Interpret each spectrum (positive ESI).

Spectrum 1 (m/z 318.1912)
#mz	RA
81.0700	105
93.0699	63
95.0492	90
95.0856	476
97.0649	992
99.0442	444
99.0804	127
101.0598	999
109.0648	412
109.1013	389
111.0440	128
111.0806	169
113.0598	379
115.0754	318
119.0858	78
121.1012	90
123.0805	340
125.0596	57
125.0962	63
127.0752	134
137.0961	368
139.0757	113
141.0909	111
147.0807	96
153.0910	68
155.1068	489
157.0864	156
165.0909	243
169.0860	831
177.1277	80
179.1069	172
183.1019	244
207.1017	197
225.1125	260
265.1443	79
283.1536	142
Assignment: The ion is C15H28NO6+. Estimated probability 0.94. RT = 6.4 min.
Fragment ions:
  81.0700 C6H9+
  93.0699 C7H9+
  95.0492 C6H7O+
  95.0856 C7H11+
  97.0649 C6H9O+
  99.0442 C5H7O2+
  99.0804 C6H11O+
  101.0598 C5H9O2+
  109.0648 C7H9O+
  109.1013 C8H13+
  111.0440 C6H7O2+
  111.0806 C7H11O+
  113.0598 C6H9O2+
  115.0754 C6H11O2+
  119.0858 C9H11+
  121.1012 C9H13+
  125.0596 C7H9O2+
  125.0962 C8H13O+
  127.0752 C7H11O2+
  137.0961 C9H13O+
  139.0757 C8H11O2+
  141.0909 C8H13O2+
  147.0807 C10H11O+
  153.0910 C9H13O2+
  155.1068 C9H15O2+
  157.0864 C8H13O3+
  165.0909 C10H13O2+
  169.0860 C9H13O3+
  177.1277 C12H17O+
  183.1019 C10H15O3+
  207.1017 C12H15O3+
  225.1125 C12H17O4+ (loss of C3H11NO2)
  265.1443 C15H21O4+ (loss of 2 H2O + NH3)
  283.1536 C15H23O5+ (loss of H2O + NH3)

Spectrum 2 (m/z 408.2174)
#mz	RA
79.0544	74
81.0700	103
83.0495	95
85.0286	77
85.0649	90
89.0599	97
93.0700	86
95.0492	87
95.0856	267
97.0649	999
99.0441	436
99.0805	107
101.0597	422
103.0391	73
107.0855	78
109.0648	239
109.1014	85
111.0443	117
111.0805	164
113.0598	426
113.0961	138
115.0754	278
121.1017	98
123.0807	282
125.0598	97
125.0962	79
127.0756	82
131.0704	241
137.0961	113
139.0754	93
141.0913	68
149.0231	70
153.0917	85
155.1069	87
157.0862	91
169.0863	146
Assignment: Precursor ion composition C25H30NO4+; no structure assigned. RT = 6.3 min.
Fragment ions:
  79.0544 C6H7+
  81.0700 C6H9+
  83.0495 C5H7O+
  85.0286 C4H5O2+
  85.0649 C5H9O+
  93.0700 C7H9+
  95.0492 C6H7O+
  95.0856 C7H11+
  97.0649 C6H9O+
  99.0441 C5H7O2+
  99.0805 C6H11O+
  101.0597 C5H9O2+
  103.0391 C4H7O3+
  107.0855 C8H11+
  109.0648 C7H9O+
  109.1014 C8H13+
  111.0443 C6H7O2+
  111.0805 C7H11O+
  113.0598 C6H9O2+
  113.0961 C7H13O+
  115.0754 C6H11O2+
  121.1017 C9H13+
  125.0598 C7H9O2+
  125.0962 C8H13O+
  127.0756 C7H11O2+
  131.0704 C6H11O3+
  137.0961 C9H13O+
  139.0754 C8H11O2+
  141.0913 C8H13O2+
  149.0231 C8H5O3+
  153.0917 C9H13O2+
  155.1069 C9H15O2+
  157.0862 C8H13O3+
  169.0863 C9H13O3+

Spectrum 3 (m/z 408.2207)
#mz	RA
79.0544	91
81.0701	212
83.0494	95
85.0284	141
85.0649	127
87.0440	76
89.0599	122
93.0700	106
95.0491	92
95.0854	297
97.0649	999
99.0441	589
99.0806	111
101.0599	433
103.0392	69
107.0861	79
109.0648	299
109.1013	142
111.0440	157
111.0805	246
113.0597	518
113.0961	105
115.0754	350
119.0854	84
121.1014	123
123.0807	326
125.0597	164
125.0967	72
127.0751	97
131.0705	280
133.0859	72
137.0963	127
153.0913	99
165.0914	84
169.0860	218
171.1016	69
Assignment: C22H34NO4S+ fits the precursor and fragments; [M+H]+ of C22H33NO4S. Structure not assigned. RT = 6.5 min.
Fragment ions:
  79.0544 C6H7+
  81.0701 C6H9+
  83.0494 C5H7O+
  85.0284 C4H5O2+
  85.0649 C5H9O+
  87.0440 C4H7O2+
  93.0700 C7H9+
  95.0491 C6H7O+
  95.0854 C7H11+
  97.0649 C6H9O+
  99.0441 C5H7O2+
  99.0806 C6H11O+
  101.0599 C5H9O2+
  103.0392 C4H7O3+
  107.0861 C8H11+
  109.0648 C7H9O+
  109.1013 C8H13+
  111.0440 C6H7O2+
  111.0805 C7H11O+
  113.0597 C6H9O2+
  113.0961 C7H13O+
  115.0754 C6H11O2+
  119.0854 C9H11+
  121.1014 C9H13+
  125.0597 C7H9O2+
  125.0967 C8H13O+
  127.0751 C7H11O2+
  131.0705 C6H11O3+
  137.0963 C9H13O+
  153.0913 C9H13O2+
  165.0914 C10H13O2+
  169.0860 C9H13O3+
  171.1016 C9H15O3+

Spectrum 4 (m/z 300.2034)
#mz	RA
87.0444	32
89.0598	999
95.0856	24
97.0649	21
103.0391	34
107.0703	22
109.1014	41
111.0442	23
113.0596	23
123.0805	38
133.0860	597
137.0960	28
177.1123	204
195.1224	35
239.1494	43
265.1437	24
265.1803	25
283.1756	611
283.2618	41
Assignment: [M+NH4]+ of C12H26O7: Hexaethylene glycol, OCCOCCOCCOCCOCCOCCO. Estimated probability 0.91. RT = 6.3 min.
Fragment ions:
  89.0598 C4H9O2+
  109.1014 C8H13+
  133.0860 C6H13O3+
  239.1494 C10H23O6+ (loss of C2H7NO)
  283.1756 C12H27O7+ (loss of NH3)
Structure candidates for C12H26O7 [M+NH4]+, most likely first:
  Hexaethylene glycol, OCCOCCOCCOCCOCCOCCO, p=0.91
  none of these, p=0.09

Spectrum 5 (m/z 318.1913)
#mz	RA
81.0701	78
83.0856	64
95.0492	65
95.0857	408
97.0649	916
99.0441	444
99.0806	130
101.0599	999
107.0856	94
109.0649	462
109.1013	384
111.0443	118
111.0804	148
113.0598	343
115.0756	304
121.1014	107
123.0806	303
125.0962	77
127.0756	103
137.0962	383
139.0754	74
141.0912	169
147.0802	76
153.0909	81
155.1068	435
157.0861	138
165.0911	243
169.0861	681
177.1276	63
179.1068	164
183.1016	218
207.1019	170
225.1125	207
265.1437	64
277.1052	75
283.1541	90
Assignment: C15H28NO6+; most likely C15H24O6 as [M+NH4]+. No structure assigned. Estimated probability 0.93. RT = 6.5 min.
Fragment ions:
  81.0701 C6H9+
  83.0856 C6H11+
  95.0492 C6H7O+
  95.0857 C7H11+
  97.0649 C6H9O+
  99.0441 C5H7O2+
  99.0806 C6H11O+
  101.0599 C5H9O2+
  107.0856 C8H11+
  109.0649 C7H9O+
  109.1013 C8H13+
  111.0443 C6H7O2+
  111.0804 C7H11O+
  113.0598 C6H9O2+
  115.0756 C6H11O2+
  121.1014 C9H13+
  125.0962 C8H13O+
  127.0756 C7H11O2+
  137.0962 C9H13O+
  139.0754 C8H11O2+
  141.0912 C8H13O2+
  147.0802 C10H11O+
  153.0909 C9H13O2+
  155.1068 C9H15O2+
  157.0861 C8H13O3+
  165.0911 C10H13O2+
  169.0861 C9H13O3+
  177.1276 C12H17O+
  183.1016 C10H15O3+
  207.1019 C12H15O3+
  225.1125 C12H17O4+ (loss of C3H11NO2)
  265.1437 C15H21O4+ (loss of 2 H2O + NH3)
  283.1541 C15H23O5+ (loss of H2O + NH3)

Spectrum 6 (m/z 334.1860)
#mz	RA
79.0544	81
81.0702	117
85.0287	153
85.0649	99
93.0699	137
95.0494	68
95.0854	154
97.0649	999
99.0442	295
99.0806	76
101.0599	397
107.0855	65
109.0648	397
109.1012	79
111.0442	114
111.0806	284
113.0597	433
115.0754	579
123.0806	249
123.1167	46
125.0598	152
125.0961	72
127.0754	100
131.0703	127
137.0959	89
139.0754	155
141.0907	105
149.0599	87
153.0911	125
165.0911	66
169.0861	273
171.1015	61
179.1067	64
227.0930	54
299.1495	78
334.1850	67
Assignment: C15H28NO7+; most likely C15H24O7 as [M+NH4]+. No structure assigned. Estimated probability 0.93. RT = 6.3 min.
Fragment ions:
  79.0544 C6H7+
  81.0702 C6H9+
  85.0287 C4H5O2+
  85.0649 C5H9O+
  93.0699 C7H9+
  95.0494 C6H7O+
  95.0854 C7H11+
  97.0649 C6H9O+
  99.0442 C5H7O2+
  99.0806 C6H11O+
  101.0599 C5H9O2+
  107.0855 C8H11+
  109.0648 C7H9O+
  109.1012 C8H13+
  111.0442 C6H7O2+
  111.0806 C7H11O+
  113.0597 C6H9O2+
  115.0754 C6H11O2+
  123.1167 C9H15+
  125.0598 C7H9O2+
  125.0961 C8H13O+
  127.0754 C7H11O2+
  131.0703 C6H11O3+
  137.0959 C9H13O+
  139.0754 C8H11O2+
  141.0907 C8H13O2+
  149.0599 C9H9O2+
  153.0911 C9H13O2+
  165.0911 C10H13O2+
  169.0861 C9H13O3+
  171.1015 C9H15O3+
  179.1067 C11H15O2+
  299.1495 C15H23O6+ (loss of H2O + NH3)
  334.1850 precursor

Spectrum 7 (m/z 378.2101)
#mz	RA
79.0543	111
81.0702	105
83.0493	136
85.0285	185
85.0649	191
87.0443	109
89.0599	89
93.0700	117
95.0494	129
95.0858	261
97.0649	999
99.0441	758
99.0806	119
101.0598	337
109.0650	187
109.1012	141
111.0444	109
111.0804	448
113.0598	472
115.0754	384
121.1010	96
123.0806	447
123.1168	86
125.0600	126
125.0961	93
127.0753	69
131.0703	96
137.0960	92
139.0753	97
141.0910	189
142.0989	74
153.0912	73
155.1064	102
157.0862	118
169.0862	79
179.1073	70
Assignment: Formula C21H31NO3S ([M+H]+), rings plus double bonds: 7. No structure assigned. RT = 6.4 min.
Fragment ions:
  79.0543 C6H7+
  81.0702 C6H9+
  83.0493 C5H7O+
  85.0285 C4H5O2+
  85.0649 C5H9O+
  87.0443 C4H7O2+
  93.0700 C7H9+
  95.0494 C6H7O+
  95.0858 C7H11+
  97.0649 C6H9O+
  99.0441 C5H7O2+
  99.0806 C6H11O+
  101.0598 C5H9O2+
  109.0650 C7H9O+
  109.1012 C8H13+
  111.0444 C6H7O2+
  111.0804 C7H11O+
  113.0598 C6H9O2+
  115.0754 C6H11O2+
  121.1010 C9H13+
  123.1168 C9H15+
  125.0600 C7H9O2+
  125.0961 C8H13O+
  127.0753 C7H11O2+
  131.0703 C6H11O3+
  137.0960 C9H13O+
  139.0753 C8H11O2+
  141.0910 C8H13O2+
  153.0912 C9H13O2+
  155.1064 C9H15O2+
  157.0862 C8H13O3+
  169.0862 C9H13O3+
  179.1073 C11H15O2+

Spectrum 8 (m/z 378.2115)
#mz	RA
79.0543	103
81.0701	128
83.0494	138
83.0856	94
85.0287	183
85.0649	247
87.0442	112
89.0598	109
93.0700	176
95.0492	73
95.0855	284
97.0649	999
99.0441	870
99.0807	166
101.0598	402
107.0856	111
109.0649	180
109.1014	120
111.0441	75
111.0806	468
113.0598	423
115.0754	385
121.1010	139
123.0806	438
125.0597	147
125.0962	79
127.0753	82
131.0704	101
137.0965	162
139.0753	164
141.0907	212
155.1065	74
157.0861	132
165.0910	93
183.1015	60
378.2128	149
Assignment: The ion is C17H32NO8+. Estimated probability 0.95. RT = 6.2 min.
Fragment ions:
  79.0543 C6H7+
  81.0701 C6H9+
  83.0494 C5H7O+
  83.0856 C6H11+
  85.0287 C4H5O2+
  85.0649 C5H9O+
  87.0442 C4H7O2+
  89.0598 C4H9O2+
  93.0700 C7H9+
  95.0492 C6H7O+
  95.0855 C7H11+
  97.0649 C6H9O+
  99.0441 C5H7O2+
  99.0807 C6H11O+
  101.0598 C5H9O2+
  107.0856 C8H11+
  109.0649 C7H9O+
  109.1014 C8H13+
  111.0441 C6H7O2+
  111.0806 C7H11O+
  113.0598 C6H9O2+
  115.0754 C6H11O2+
  121.1010 C9H13+
  125.0597 C7H9O2+
  125.0962 C8H13O+
  127.0753 C7H11O2+
  131.0704 C6H11O3+
  137.0965 C9H13O+
  139.0753 C8H11O2+
  141.0907 C8H13O2+
  155.1065 C9H15O2+
  157.0861 C8H13O3+
  165.0910 C10H13O2+
  183.1015 C10H15O3+
  378.2128 precursor
Structure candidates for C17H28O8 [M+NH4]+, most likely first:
  C(OCC(COCC1CO1)(COCC1CO1)COCC1CO1)C1CO1, p=0.25
  none of these, p=0.75

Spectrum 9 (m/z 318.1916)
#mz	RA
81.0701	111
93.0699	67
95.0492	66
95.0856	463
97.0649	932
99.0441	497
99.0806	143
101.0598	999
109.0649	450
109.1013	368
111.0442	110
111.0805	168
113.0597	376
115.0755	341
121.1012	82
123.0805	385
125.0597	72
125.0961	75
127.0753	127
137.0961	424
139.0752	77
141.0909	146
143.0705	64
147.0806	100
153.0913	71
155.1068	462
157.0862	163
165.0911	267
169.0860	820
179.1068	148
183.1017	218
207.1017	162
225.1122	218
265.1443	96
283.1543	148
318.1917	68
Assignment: The ion is C15H28NO6+. Estimated probability 0.94. RT = 6.3 min.
Fragment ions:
  81.0701 C6H9+
  93.0699 C7H9+
  95.0492 C6H7O+
  95.0856 C7H11+
  97.0649 C6H9O+
  99.0441 C5H7O2+
  99.0806 C6H11O+
  101.0598 C5H9O2+
  109.0649 C7H9O+
  109.1013 C8H13+
  111.0442 C6H7O2+
  111.0805 C7H11O+
  113.0597 C6H9O2+
  115.0755 C6H11O2+
  121.1012 C9H13+
  125.0597 C7H9O2+
  125.0961 C8H13O+
  127.0753 C7H11O2+
  137.0961 C9H13O+
  139.0752 C8H11O2+
  141.0909 C8H13O2+
  143.0705 C7H11O3+
  147.0806 C10H11O+
  153.0913 C9H13O2+
  155.1068 C9H15O2+
  157.0862 C8H13O3+
  165.0911 C10H13O2+
  169.0860 C9H13O3+
  183.1017 C10H15O3+
  207.1017 C12H15O3+
  225.1122 C12H17O4+ (loss of C3H11NO2)
  265.1443 C15H21O4+ (loss of 2 H2O + NH3)
  283.1543 C15H23O5+ (loss of H2O + NH3)
  318.1917 precursor

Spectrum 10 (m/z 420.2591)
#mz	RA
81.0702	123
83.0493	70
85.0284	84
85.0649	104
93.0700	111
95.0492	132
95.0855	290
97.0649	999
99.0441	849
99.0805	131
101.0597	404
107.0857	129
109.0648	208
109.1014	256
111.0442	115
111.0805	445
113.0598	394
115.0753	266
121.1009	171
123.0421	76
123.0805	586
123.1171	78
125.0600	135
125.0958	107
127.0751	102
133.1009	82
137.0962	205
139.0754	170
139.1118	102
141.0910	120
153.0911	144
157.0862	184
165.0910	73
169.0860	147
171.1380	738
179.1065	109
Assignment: C20H38NO8+; most likely C20H34O8 as [M+NH4]+. No structure assigned. Estimated probability 0.91. RT = 6.4 min.
Fragment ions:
  81.0702 C6H9+
  83.0493 C5H7O+
  85.0284 C4H5O2+
  85.0649 C5H9O+
  93.0700 C7H9+
  95.0492 C6H7O+
  95.0855 C7H11+
  97.0649 C6H9O+
  99.0441 C5H7O2+
  99.0805 C6H11O+
  101.0597 C5H9O2+
  107.0857 C8H11+
  109.0648 C7H9O+
  109.1014 C8H13+
  111.0442 C6H7O2+
  111.0805 C7H11O+
  113.0598 C6H9O2+
  115.0753 C6H11O2+
  121.1009 C9H13+
  123.1171 C9H15+
  125.0600 C7H9O2+
  125.0958 C8H13O+
  127.0751 C7H11O2+
  133.1009 C10H13+
  137.0962 C9H13O+
  139.0754 C8H11O2+
  139.1118 C9H15O+
  141.0910 C8H13O2+
  153.0911 C9H13O2+
  157.0862 C8H13O3+
  165.0910 C10H13O2+
  169.0860 C9H13O3+
  171.1380 C10H19O2+
  179.1065 C11H15O2+

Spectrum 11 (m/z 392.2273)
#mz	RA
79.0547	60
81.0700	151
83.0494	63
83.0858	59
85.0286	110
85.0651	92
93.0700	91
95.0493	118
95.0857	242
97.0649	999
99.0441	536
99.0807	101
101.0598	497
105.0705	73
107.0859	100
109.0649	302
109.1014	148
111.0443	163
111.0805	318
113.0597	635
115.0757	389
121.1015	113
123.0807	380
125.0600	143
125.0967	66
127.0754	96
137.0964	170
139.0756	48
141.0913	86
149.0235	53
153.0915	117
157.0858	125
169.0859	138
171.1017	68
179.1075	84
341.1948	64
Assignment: C18H34NO8+; most likely C18H30O8 as [M+NH4]+. No structure assigned. Estimated probability 0.94. RT = 6.5 min.
Fragment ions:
  79.0547 C6H7+
  81.0700 C6H9+
  83.0494 C5H7O+
  83.0858 C6H11+
  85.0286 C4H5O2+
  85.0651 C5H9O+
  93.0700 C7H9+
  95.0493 C6H7O+
  95.0857 C7H11+
  97.0649 C6H9O+
  99.0441 C5H7O2+
  99.0807 C6H11O+
  101.0598 C5H9O2+
  105.0705 C8H9+
  107.0859 C8H11+
  109.0649 C7H9O+
  109.1014 C8H13+
  111.0443 C6H7O2+
  111.0805 C7H11O+
  113.0597 C6H9O2+
  115.0757 C6H11O2+
  121.1015 C9H13+
  125.0600 C7H9O2+
  125.0967 C8H13O+
  127.0754 C7H11O2+
  137.0964 C9H13O+
  139.0756 C8H11O2+
  141.0913 C8H13O2+
  149.0235 C8H5O3+
  153.0915 C9H13O2+
  157.0858 C8H13O3+
  169.0859 C9H13O3+
  171.1017 C9H15O3+
  179.1075 C11H15O2+
Structure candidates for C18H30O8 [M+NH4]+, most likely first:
  CC(OCC1CO1)C(OCC1CO1)C(OCC1CO1)C(C)OCC1CO1, p=0.07
  C(OCC(COCC1CO1)C(COCC1CO1)COCC1CO1)C1CO1, p=0.04
  none of these, p=0.89

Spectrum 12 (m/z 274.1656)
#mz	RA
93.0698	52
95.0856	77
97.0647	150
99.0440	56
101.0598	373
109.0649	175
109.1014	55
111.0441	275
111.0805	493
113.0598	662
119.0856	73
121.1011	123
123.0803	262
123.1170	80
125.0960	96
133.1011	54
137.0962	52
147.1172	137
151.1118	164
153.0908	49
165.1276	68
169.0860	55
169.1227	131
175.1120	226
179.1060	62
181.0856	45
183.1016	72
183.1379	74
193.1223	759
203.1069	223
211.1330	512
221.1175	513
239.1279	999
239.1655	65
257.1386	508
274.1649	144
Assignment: C13H24NO5+; most likely C13H20O5 as [M+NH4]+. No structure assigned. Estimated probability 0.98. RT = 6.2 min.
Fragment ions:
  93.0698 C7H9+
  95.0856 C7H11+
  97.0647 C6H9O+
  99.0440 C5H7O2+
  101.0598 C5H9O2+
  109.0649 C7H9O+
  109.1014 C8H13+
  111.0441 C6H7O2+
  111.0805 C7H11O+
  113.0598 C6H9O2+
  119.0856 C9H11+
  121.1011 C9H13+
  123.1170 C9H15+
  125.0960 C8H13O+
  133.1011 C10H13+
  137.0962 C9H13O+
  147.1172 C11H15+
  151.1118 C10H15O+
  153.0908 C9H13O2+
  165.1276 C11H17O+
  169.0860 C9H13O3+
  169.1227 C10H17O2+
  175.1120 C12H15O+ (loss of CH9NO4)
  179.1060 C11H15O2+ (loss of C2H9NO3)
  181.0856 C10H13O3+ (loss of C3H11NO2)
  183.1016 C10H15O3+ (loss of C3H9NO2)
  183.1379 C11H19O2+ (loss of C2H5NO3)
  193.1223 C12H17O2+ (loss of CH7NO3)
  203.1069 C13H15O2+ (loss of H9NO3)
  211.1330 C12H19O3+ (loss of CH5NO2)
  221.1175 C13H17O3+ (loss of 2 H2O + NH3)
  239.1279 C13H19O4+ (loss of H2O + NH3)
  257.1386 C13H21O5+ (loss of NH3)
  274.1649 precursor
Structure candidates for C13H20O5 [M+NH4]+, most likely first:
  CC1CC(C)(C2OC(=O)C(C)C(O)C2C)OC1=O, p=0.31
  CC(=O)C1(C)CC2(O)CC(C)(C(C)=O)OC2(C)O1, p=0.08
  none of these, p=0.61

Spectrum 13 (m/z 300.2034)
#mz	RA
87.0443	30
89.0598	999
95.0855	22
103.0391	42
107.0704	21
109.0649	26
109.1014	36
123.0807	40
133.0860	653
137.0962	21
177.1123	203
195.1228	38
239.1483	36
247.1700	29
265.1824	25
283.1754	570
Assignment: [M+NH4]+ of C12H26O7: Hexaethylene glycol, OCCOCCOCCOCCOCCOCCO. Estimated probability 0.91. RT = 6.4 min.
Fragment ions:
  89.0598 C4H9O2+
  103.0391 C4H7O3+
  133.0860 C6H13O3+
  283.1754 C12H27O7+ (loss of NH3)
Structure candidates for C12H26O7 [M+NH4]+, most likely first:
  Hexaethylene glycol, OCCOCCOCCOCCOCCOCCO, p=0.91
  none of these, p=0.09

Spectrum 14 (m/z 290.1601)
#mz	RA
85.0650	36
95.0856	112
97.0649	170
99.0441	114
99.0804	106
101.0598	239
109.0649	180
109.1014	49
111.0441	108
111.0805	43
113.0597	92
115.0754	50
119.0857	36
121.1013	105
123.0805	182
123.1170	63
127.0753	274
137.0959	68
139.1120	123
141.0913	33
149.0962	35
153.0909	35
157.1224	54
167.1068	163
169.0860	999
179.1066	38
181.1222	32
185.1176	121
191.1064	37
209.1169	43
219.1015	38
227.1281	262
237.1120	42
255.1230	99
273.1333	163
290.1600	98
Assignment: The ion is C13H24NO6+. Estimated probability 0.95. RT = 6.2 min.
Fragment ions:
  95.0856 C7H11+
  97.0649 C6H9O+
  99.0441 C5H7O2+
  99.0804 C6H11O+
  101.0598 C5H9O2+
  109.0649 C7H9O+
  109.1014 C8H13+
  111.0441 C6H7O2+
  111.0805 C7H11O+
  113.0597 C6H9O2+
  115.0754 C6H11O2+
  121.1013 C9H13+
  123.1170 C9H15+
  127.0753 C7H11O2+
  137.0959 C9H13O+
  139.1120 C9H15O+
  157.1224 C9H17O2+
  167.1068 C10H15O2+
  169.0860 C9H13O3+
  185.1176 C10H17O3+
  209.1169 C12H17O3+ (loss of CH7NO3)
  227.1281 C12H19O4+ (loss of CH5NO2)
  237.1120 C13H17O4+ (loss of 2 H2O + NH3)
  255.1230 C13H19O5+ (loss of H2O + NH3)
  273.1333 C13H21O6+ (loss of NH3)
  290.1600 precursor

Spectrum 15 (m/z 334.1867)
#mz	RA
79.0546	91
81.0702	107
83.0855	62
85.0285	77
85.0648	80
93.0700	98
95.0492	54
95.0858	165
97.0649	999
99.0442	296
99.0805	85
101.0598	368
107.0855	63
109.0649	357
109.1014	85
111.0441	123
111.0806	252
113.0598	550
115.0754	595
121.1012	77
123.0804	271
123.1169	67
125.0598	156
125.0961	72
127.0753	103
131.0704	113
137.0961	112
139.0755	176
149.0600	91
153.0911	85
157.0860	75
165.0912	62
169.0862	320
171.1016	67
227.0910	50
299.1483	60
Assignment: C15H28NO7+; most likely C15H24O7 as [M+NH4]+. No structure assigned. Estimated probability 0.93. RT = 6.4 min.
Fragment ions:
  79.0546 C6H7+
  81.0702 C6H9+
  83.0855 C6H11+
  85.0285 C4H5O2+
  85.0648 C5H9O+
  93.0700 C7H9+
  95.0492 C6H7O+
  95.0858 C7H11+
  97.0649 C6H9O+
  99.0442 C5H7O2+
  99.0805 C6H11O+
  101.0598 C5H9O2+
  107.0855 C8H11+
  109.0649 C7H9O+
  109.1014 C8H13+
  111.0441 C6H7O2+
  111.0806 C7H11O+
  113.0598 C6H9O2+
  115.0754 C6H11O2+
  121.1012 C9H13+
  123.1169 C9H15+
  125.0598 C7H9O2+
  125.0961 C8H13O+
  127.0753 C7H11O2+
  131.0704 C6H11O3+
  137.0961 C9H13O+
  139.0755 C8H11O2+
  149.0600 C9H9O2+
  153.0911 C9H13O2+
  157.0860 C8H13O3+
  165.0912 C10H13O2+
  169.0862 C9H13O3+
  171.1016 C9H15O3+
  299.1483 C15H23O6+ (loss of H2O + NH3)

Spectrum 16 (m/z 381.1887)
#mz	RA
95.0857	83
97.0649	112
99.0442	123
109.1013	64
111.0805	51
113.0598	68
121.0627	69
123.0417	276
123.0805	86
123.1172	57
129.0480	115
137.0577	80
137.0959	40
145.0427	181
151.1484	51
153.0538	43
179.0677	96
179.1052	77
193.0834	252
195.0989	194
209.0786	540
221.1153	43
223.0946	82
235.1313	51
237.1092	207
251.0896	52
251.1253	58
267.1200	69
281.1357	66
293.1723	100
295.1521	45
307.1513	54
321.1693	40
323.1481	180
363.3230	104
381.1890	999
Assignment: C18H30NaO7+; most likely C18H30O7 as [M+Na]+. No structure assigned. Estimated probability 0.93. RT = 6.5 min.
Fragment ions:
  95.0857 C7H11+
  97.0649 C6H9O+
  99.0442 C5H7O2+
  109.1013 C8H13+
  111.0805 C7H11O+
  113.0598 C6H9O2+
  121.0627 C6H10NaO+
  123.1172 C9H15+
  137.0959 C9H13O+
  151.1484 C11H19+
  153.0538 C8H9O3+
  179.0677 C8H12NaO3+
  179.1052 C9H16NaO2+
  193.0834 C9H14NaO3+
  195.0989 C9H16NaO3+
  209.0786 C9H14NaO4+
  221.1153 C11H18NaO3+
  223.0946 C10H16NaO4+
  235.1313 C12H20NaO3+
  237.1092 C11H18NaO4+
  251.0896 C11H16NaO5+
  251.1253 C12H20NaO4+
  267.1200 C12H20NaO5+
  281.1357 C13H22NaO5+
  293.1723 C15H26NaO4+ (loss of C3H4O3)
  295.1521 C14H24NaO5+ (loss of C4H6O2)
  307.1513 C15H24NaO5+ (loss of C3H6O2)
  321.1693 C18H25O5+ (loss of H5NaO2)
  381.1890 precursor

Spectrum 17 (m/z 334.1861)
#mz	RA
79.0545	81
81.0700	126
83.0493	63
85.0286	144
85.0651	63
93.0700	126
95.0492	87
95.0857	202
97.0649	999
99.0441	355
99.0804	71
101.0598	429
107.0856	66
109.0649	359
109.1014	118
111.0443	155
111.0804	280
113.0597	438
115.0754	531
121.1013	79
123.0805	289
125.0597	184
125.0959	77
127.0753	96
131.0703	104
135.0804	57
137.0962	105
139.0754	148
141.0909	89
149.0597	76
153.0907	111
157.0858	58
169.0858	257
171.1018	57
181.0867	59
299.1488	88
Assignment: C15H28NO7+; most likely C15H24O7 as [M+NH4]+. No structure assigned. Estimated probability 0.93. RT = 6.2 min.
Fragment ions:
  79.0545 C6H7+
  81.0700 C6H9+
  83.0493 C5H7O+
  85.0286 C4H5O2+
  85.0651 C5H9O+
  93.0700 C7H9+
  95.0492 C6H7O+
  95.0857 C7H11+
  97.0649 C6H9O+
  99.0441 C5H7O2+
  99.0804 C6H11O+
  101.0598 C5H9O2+
  107.0856 C8H11+
  109.0649 C7H9O+
  109.1014 C8H13+
  111.0443 C6H7O2+
  111.0804 C7H11O+
  113.0597 C6H9O2+
  115.0754 C6H11O2+
  121.1013 C9H13+
  125.0597 C7H9O2+
  125.0959 C8H13O+
  127.0753 C7H11O2+
  131.0703 C6H11O3+
  135.0804 C9H11O+
  137.0962 C9H13O+
  139.0754 C8H11O2+
  141.0909 C8H13O2+
  149.0597 C9H9O2+
  153.0907 C9H13O2+
  157.0858 C8H13O3+
  169.0858 C9H13O3+
  171.1018 C9H15O3+
  181.0867 C10H13O3+
  299.1488 C15H23O6+ (loss of H2O + NH3)

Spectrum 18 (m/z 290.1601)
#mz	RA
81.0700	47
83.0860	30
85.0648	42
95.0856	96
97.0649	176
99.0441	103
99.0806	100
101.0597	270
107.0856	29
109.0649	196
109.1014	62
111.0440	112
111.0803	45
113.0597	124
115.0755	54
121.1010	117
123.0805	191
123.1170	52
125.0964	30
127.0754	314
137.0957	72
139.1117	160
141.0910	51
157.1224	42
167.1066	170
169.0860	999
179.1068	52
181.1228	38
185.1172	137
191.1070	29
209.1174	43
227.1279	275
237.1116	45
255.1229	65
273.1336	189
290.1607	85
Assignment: The ion is C13H24NO6+. Estimated probability 0.99. RT = 6.3 min.
Fragment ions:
  81.0700 C6H9+
  85.0648 C5H9O+
  95.0856 C7H11+
  97.0649 C6H9O+
  99.0441 C5H7O2+
  99.0806 C6H11O+
  101.0597 C5H9O2+
  109.0649 C7H9O+
  109.1014 C8H13+
  111.0440 C6H7O2+
  111.0803 C7H11O+
  113.0597 C6H9O2+
  115.0755 C6H11O2+
  121.1010 C9H13+
  123.1170 C9H15+
  127.0754 C7H11O2+
  137.0957 C9H13O+
  139.1117 C9H15O+
  141.0910 C8H13O2+
  157.1224 C9H17O2+
  167.1066 C10H15O2+
  169.0860 C9H13O3+
  179.1068 C11H15O2+
  185.1172 C10H17O3+
  209.1174 C12H17O3+ (loss of CH7NO3)
  227.1279 C12H19O4+ (loss of CH5NO2)
  237.1116 C13H17O4+ (loss of 2 H2O + NH3)
  255.1229 C13H19O5+ (loss of H2O + NH3)
  273.1336 C13H21O6+ (loss of NH3)
  290.1607 precursor

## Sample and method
Acquired on: Q Exactive
This injection: run type: blank
Study: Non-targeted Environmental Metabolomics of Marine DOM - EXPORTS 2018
